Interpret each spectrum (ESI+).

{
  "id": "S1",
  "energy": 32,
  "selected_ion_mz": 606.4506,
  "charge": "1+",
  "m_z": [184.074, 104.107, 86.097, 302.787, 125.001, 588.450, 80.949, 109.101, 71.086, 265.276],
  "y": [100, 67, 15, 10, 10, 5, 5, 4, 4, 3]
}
Level 3: LPC 24:1 | C32H64NO7P | [M+H]+. It comes off at 17.2 min.
Peak formulas, by exact mass: 71.086 = C5H11+; 86.097 = C5H12N+; 104.107 = C5H14NO+; 109.101 = C8H13+; 125.001 = C2H6O4P+; 184.074 = C5H15NO4P+

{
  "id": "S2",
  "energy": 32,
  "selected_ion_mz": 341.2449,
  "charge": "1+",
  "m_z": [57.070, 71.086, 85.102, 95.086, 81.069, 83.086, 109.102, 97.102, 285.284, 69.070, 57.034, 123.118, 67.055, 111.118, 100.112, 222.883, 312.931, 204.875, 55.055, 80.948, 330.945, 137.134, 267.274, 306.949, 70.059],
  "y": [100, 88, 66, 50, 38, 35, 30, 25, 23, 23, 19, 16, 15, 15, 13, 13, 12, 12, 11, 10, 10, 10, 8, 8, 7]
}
Composition C21H34NaO2+; not identified further. Another ion of the same compound would help confirm this. It comes off at 16.9 min.
Peak formulas, by exact mass: 55.055 = C4H7+; 57.034 = C3H5O+; 57.070 = C4H9+; 67.055 = C5H7+; 69.070 = C5H9+; 71.086 = C5H11+; 81.069 = C6H9+; 83.086 = C6H11+; 85.102 = C6H13+; 95.086 = C7H11+; 97.102 = C7H13+; 111.118 = C8H15+

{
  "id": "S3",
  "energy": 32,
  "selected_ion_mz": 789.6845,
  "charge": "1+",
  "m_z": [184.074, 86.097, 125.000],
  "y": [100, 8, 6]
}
sphingomyelin; SM 40:0;O2; C45H93N2O6P; [M+H]+. Only the total of carbons and double bonds is known. It comes off at 17.1 min.
Peak formulas, by exact mass: 86.097 = C5H12N+; 125.000 = C2H6O4P+; 184.074 = C5H15NO4P+

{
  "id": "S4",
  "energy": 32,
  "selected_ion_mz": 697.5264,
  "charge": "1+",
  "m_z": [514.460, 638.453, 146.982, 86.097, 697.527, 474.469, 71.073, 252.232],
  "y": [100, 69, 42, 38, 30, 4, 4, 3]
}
[M+Na]+ of SM 32:1;O2, C37H75N2O6P. It comes off at 17.5 min.
Peak formulas, by exact mass: 86.097 = C5H12N+; 146.982 = C2H5NaO4P+; 474.469 = C32H60NO+; 514.460 = C32H61NNaO2+; 638.453 = C34H66NNaO6P+ (C3H9N lost); 697.527 = C37H75N2NaO6P+ precursor

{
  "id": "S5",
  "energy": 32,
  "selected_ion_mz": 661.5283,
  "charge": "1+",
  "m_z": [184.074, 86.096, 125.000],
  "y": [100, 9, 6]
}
Fragments are those of a sphingomyelin. Mass fits SM 31:1;O2, C36H73N2O6P, as [M+H]+. It comes off at 17.3 min.
Peak formulas, by exact mass: 86.096 = C5H12N+; 125.000 = C2H6O4P+; 184.074 = C5H15NO4P+

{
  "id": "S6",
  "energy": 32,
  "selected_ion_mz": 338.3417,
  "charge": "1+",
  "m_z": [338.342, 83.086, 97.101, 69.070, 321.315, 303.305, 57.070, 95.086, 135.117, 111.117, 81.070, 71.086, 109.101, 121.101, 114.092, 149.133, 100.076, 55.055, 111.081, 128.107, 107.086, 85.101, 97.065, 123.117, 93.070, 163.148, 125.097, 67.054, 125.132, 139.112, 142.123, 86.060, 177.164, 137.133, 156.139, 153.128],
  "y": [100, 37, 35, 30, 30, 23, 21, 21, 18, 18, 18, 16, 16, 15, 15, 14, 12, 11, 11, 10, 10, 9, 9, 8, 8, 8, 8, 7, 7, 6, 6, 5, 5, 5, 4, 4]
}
Composition C22H44NO+; not identified further. Class: Fatty Acyls. Possibly formed in the source. It comes off at 17.1 min.
Peak formulas, by exact mass: 55.055 = C4H7+; 57.070 = C4H9+; 67.054 = C5H7+; 69.070 = C5H9+; 71.086 = C5H11+; 81.070 = C6H9+; 83.086 = C6H11+; 85.101 = C6H13+; 86.060 = C4H8NO+; 93.070 = C7H9+; 95.086 = C7H11+; 97.065 = C6H9O+; 97.101 = C7H13+; 100.076 = C5H10NO+; 107.086 = C8H11+; 109.101 = C8H13+; 111.081 = C7H11O+; 111.117 = C8H15+; 114.092 = C6H12NO+; 121.101 = C9H13+; 123.117 = C9H15+; 125.097 = C8H13O+; 125.132 = C9H17+; 128.107 = C7H14NO+; 135.117 = C10H15+; 137.133 = C10H17+; 139.112 = C9H15O+; 142.123 = C8H16NO+; 149.133 = C11H17+; 153.128 = C10H17O+; 156.139 = C9H18NO+; 163.148 = C12H19+; 177.164 = C13H21+; 303.305 = C22H39+ (H2O + NH3 lost); 321.315 = C22H41O+ (NH3 lost); 338.342 = C22H44NO+ precursor

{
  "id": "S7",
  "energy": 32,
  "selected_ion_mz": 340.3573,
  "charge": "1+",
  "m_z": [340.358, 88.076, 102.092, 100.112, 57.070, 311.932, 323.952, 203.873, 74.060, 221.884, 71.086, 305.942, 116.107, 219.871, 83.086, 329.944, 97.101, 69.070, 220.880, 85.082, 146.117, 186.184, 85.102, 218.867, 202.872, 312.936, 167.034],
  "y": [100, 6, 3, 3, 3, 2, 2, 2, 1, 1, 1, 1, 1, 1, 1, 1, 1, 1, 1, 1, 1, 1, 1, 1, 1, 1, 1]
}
C22H46NO+; most likely C22H45NO as [M+H]+. No structure assigned. It comes off at 17.4 min.
Candidates for C22H45NO [M+H]+, with the chance of each: Docosanamide, CCCCCCCCCCCCCCCCCCCCCC(N)=O 0.48; none of these 0.52
Peak formulas, by exact mass: 57.070 = C4H9+; 69.070 = C5H9+; 71.086 = C5H11+; 74.060 = C3H8NO+; 83.086 = C6H11+; 85.102 = C6H13+; 88.076 = C4H10NO+; 97.101 = C7H13+; 100.112 = C6H14N+; 102.092 = C5H12NO+; 116.107 = C6H14NO+; 340.358 = C22H46NO+ precursor

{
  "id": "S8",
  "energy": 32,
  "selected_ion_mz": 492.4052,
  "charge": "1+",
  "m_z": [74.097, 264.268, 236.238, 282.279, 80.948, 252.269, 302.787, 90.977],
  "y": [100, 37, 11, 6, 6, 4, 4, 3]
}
Ion C30H54NO4+; neutral C30H53NO4, RDBE 5; structure open. It comes off at 17.2 min.
Peak formulas, by exact mass: 74.097 = C4H12N+; 236.238 = C16H30N+; 252.269 = C17H34N+; 264.268 = C18H34N+; 282.279 = C18H36NO+

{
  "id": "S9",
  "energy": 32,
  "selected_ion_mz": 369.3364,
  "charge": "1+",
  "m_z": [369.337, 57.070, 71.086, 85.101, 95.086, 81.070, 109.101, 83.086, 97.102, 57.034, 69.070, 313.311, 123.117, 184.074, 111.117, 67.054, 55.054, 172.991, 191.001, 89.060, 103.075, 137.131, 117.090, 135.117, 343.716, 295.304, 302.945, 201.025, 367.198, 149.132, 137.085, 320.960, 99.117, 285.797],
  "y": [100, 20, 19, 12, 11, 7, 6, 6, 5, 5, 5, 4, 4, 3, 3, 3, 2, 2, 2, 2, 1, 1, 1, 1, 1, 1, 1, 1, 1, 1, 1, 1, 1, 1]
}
Composition C23H45O3+; not identified further. It comes off at 17.1 min.
Peak formulas, by exact mass: 55.054 = C4H7+; 57.034 = C3H5O+; 57.070 = C4H9+; 67.054 = C5H7+; 69.070 = C5H9+; 71.086 = C5H11+; 81.070 = C6H9+; 83.086 = C6H11+; 85.101 = C6H13+; 95.086 = C7H11+; 97.102 = C7H13+; 103.075 = C5H11O2+; 109.101 = C8H13+; 111.117 = C8H15+; 123.117 = C9H15+; 135.117 = C10H15+; 149.132 = C11H17+; 313.311 = C20H41O2+ (C3H4O lost); 369.337 = C23H45O3+ precursor

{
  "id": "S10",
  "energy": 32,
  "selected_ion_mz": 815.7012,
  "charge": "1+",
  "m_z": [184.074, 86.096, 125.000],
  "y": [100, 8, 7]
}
[M+H]+ of SM 42:1;O2, C47H95N2O6P. It comes off at 17.3 min.
Peak formulas, by exact mass: 86.096 = C5H12N+; 125.000 = C2H6O4P+; 184.074 = C5H15NO4P+

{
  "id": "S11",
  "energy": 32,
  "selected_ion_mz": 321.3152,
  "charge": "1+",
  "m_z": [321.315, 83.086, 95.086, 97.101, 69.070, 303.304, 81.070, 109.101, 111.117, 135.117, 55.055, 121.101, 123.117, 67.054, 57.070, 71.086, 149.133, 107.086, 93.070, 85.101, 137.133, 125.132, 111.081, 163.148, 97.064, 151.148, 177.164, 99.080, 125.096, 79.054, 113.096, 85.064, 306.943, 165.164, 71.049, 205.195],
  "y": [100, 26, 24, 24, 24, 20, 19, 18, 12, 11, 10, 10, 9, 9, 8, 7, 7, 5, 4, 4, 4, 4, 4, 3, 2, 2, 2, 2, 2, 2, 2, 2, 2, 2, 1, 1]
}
Composition C22H41O+; not identified further. Class: Fatty Acyls. Possibly formed in the source. It comes off at 17.1 min.
Peak formulas, by exact mass: 55.055 = C4H7+; 57.070 = C4H9+; 67.054 = C5H7+; 69.070 = C5H9+; 71.049 = C4H7O+; 71.086 = C5H11+; 79.054 = C6H7+; 81.070 = C6H9+; 83.086 = C6H11+; 85.064 = C5H9O+; 85.101 = C6H13+; 93.070 = C7H9+; 95.086 = C7H11+; 97.064 = C6H9O+; 97.101 = C7H13+; 99.080 = C6H11O+; 107.086 = C8H11+; 109.101 = C8H13+; 111.081 = C7H11O+; 111.117 = C8H15+; 113.096 = C7H13O+; 121.101 = C9H13+; 123.117 = C9H15+; 125.096 = C8H13O+; 125.132 = C9H17+; 135.117 = C10H15+; 137.133 = C10H17+; 149.133 = C11H17+; 151.148 = C11H19+; 163.148 = C12H19+; 165.164 = C12H21+; 177.164 = C13H21+; 205.195 = C15H25+; 303.304 = C22H39+ (H2O lost); 321.315 = C22H41O+ precursor

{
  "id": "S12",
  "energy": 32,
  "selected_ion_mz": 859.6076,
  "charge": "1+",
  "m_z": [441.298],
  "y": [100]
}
Composition C52H84NaO8+; not identified further. Class: Benzene and substituted derivatives. It comes off at 17.2 min.
Peak formulas, by exact mass: 441.298 = C26H42NaO4+

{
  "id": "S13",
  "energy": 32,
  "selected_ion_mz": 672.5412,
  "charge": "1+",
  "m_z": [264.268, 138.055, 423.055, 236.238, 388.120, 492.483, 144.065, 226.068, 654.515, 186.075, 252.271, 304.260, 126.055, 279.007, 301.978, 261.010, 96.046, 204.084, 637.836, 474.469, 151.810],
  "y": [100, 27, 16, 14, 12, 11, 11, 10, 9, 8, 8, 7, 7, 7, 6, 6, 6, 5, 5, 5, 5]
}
Level 3: HexCer 18:1;O2/14:0 | C38H73NO8 | [M+H]+. Double-bond positions are not determined. It comes off at 17.4 min.
Peak formulas, by exact mass: 126.055 = C6H8NO2+; 138.055 = C7H8NO2+; 144.065 = C6H10NO3+; 186.075 = C8H12NO4+; 236.238 = C16H30N+; 264.268 = C18H34N+; 474.469 = C32H60NO+

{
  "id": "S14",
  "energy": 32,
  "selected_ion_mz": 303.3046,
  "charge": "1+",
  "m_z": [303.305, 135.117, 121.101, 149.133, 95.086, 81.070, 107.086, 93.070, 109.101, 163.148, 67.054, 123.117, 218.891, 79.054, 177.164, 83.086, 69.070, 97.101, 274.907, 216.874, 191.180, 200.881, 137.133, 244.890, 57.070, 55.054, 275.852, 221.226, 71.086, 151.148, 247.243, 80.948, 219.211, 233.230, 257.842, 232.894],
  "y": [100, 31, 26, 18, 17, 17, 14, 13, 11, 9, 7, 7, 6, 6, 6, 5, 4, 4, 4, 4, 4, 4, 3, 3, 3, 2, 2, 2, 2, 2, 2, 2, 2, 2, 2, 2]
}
Composition C22H39+; not identified further. Possibly formed in the source. It comes off at 17.1 min.
Peak formulas, by exact mass: 55.054 = C4H7+; 57.070 = C4H9+; 67.054 = C5H7+; 69.070 = C5H9+; 71.086 = C5H11+; 79.054 = C6H7+; 81.070 = C6H9+; 83.086 = C6H11+; 93.070 = C7H9+; 95.086 = C7H11+; 97.101 = C7H13+; 107.086 = C8H11+; 109.101 = C8H13+; 121.101 = C9H13+; 123.117 = C9H15+; 135.117 = C10H15+; 137.133 = C10H17+; 149.133 = C11H17+; 151.148 = C11H19+; 163.148 = C12H19+; 177.164 = C13H21+; 191.180 = C14H23+; 219.211 = C16H27+ (C6H12 lost); 221.226 = C16H29+ (C6H10 lost); 247.243 = C18H31+ (C4H8 lost); 303.305 = C22H39+ precursor

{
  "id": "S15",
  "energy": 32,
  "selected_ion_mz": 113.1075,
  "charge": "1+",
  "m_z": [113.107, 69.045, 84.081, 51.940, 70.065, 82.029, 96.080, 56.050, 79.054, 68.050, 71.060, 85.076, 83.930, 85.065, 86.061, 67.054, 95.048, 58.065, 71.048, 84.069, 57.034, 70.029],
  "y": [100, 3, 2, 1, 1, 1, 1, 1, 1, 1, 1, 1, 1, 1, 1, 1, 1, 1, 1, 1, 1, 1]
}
C6H13N2+; most likely C6H12N2 as [M+H]+. No structure assigned. It comes off at 17.0 min.
Peak formulas, by exact mass: 56.050 = C3H6N+ (C3H7N lost); 58.065 = C3H8N+ (C3H5N lost); 67.054 = C5H7+ (CH6N2 lost); 68.050 = C4H6N+ (C2H7N lost); 69.045 = C3H5N2+ (C3H8 lost); 70.065 = C4H8N+ (C2H5N lost); 71.060 = C3H7N2+ (C3H6 lost); 84.081 = C5H10N+ (CH3N lost); 85.076 = C4H9N2+ (C2H4 lost); 113.107 = C6H13N2+ precursor

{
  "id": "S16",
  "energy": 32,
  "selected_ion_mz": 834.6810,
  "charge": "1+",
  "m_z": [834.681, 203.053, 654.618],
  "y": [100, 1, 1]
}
[M+Na]+ of HexCer 42:1;O2, C48H93NO8. Another ion of the same compound would help confirm this. It comes off at 17.5 min.
Peak formulas, by exact mass: 203.053 = C6H12NaO6+; 654.618 = C42H81NNaO2+; 834.681 = C48H93NNaO8+ precursor

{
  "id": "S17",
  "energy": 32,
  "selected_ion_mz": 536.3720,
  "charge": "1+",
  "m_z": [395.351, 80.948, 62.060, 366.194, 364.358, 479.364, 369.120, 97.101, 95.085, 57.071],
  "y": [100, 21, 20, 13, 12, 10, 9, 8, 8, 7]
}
Fragments are those of a lysophosphatidylethanolamine. Mass fits LPE 22:1, C27H54NO7P, as [M+H]+. The chain is known only by its carbons and double bonds. It comes off at 16.8 min.
Peak formulas, by exact mass: 62.060 = C2H8NO+; 95.085 = C7H11+; 97.101 = C7H13+; 364.358 = C24H46NO+; 395.351 = C25H47O3+

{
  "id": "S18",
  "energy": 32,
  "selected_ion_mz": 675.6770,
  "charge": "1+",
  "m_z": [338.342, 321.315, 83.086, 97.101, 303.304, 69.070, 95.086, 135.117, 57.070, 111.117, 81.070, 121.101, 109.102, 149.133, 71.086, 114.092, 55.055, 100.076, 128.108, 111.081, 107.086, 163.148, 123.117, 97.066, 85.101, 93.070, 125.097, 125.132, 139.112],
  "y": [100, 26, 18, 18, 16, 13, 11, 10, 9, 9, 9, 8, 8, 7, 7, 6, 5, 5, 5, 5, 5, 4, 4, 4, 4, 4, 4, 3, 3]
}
Composition C44H87N2O2+; not identified further. Class: Fatty Acyls. It comes off at 17.1 min.
Peak formulas, by exact mass: 55.055 = C4H7+; 57.070 = C4H9+; 69.070 = C5H9+; 71.086 = C5H11+; 81.070 = C6H9+; 83.086 = C6H11+; 95.086 = C7H11+; 97.101 = C7H13+; 100.076 = C5H10NO+; 107.086 = C8H11+; 109.102 = C8H13+; 111.081 = C7H11O+; 111.117 = C8H15+; 114.092 = C6H12NO+; 121.101 = C9H13+; 123.117 = C9H15+; 128.108 = C7H14NO+; 135.117 = C10H15+; 149.133 = C11H17+; 163.148 = C12H19+; 303.304 = C22H39+; 321.315 = C22H41O+; 338.342 = C22H44NO+

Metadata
Species: Homo sapiens
Mass spectrometer: Thermo Q Exactive HF-X Orbitrap
Preparation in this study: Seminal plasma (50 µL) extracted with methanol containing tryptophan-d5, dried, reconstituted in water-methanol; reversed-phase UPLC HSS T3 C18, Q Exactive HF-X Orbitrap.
Birth outcome: Live birth
Material: seminal plasma
Clinical group: low semen quality
Run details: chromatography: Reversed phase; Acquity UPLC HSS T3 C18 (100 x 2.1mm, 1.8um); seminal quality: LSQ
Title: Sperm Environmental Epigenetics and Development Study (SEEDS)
